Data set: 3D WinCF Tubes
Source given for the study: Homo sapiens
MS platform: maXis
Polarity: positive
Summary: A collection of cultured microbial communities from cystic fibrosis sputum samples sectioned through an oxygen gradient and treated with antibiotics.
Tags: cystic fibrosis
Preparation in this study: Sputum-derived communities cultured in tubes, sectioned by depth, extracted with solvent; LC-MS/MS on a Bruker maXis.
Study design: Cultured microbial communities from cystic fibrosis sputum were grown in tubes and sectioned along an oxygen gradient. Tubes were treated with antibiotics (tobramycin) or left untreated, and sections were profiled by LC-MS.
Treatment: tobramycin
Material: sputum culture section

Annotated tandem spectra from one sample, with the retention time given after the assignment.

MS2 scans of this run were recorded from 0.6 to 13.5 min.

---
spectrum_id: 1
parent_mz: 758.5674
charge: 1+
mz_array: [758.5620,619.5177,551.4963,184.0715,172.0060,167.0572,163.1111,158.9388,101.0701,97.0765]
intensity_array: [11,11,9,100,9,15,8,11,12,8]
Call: Ion C42H81NO8P+, likely [M+H]+ of C42H80NO8P; structure open. Likely class: Glycerophospholipids. Estimated probability 0.97. RT 12.95 min.

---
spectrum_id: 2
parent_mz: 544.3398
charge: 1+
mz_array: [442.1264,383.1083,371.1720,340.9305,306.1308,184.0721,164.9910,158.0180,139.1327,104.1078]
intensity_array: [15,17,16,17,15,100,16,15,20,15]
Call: lysophosphatidylcholine; LPC 20:4; C28H50NO7P; [M+H]+. RT 6.58 min.

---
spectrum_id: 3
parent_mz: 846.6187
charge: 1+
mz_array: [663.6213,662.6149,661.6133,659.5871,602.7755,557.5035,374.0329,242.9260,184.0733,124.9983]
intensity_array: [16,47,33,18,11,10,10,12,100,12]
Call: Fragments: 662.6149 C39H85NO4P+, 661.6133 C43H81O4+, 557.5035 C34H70O3P+. Level 3: PS 40:1 | C46H88NO10P | [M+H]+. Sum composition; the individual chains are not resolved. RT 13.34 min.

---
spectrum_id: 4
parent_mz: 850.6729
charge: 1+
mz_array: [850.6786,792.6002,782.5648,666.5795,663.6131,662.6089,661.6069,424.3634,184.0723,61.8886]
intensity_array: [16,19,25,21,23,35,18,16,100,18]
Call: ether phosphatidylcholine; PC O-42:5; C50H92NO7P; [M+H]+. Sum composition; the individual chains are not resolved. RT 8.79 min.

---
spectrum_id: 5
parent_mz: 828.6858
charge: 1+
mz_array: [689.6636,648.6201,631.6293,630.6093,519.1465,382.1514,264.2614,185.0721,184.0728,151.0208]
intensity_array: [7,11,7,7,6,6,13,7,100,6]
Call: Level 3: PC O-40:2 | C48H94NO7P | [M+H]+. RT 7.55 min.
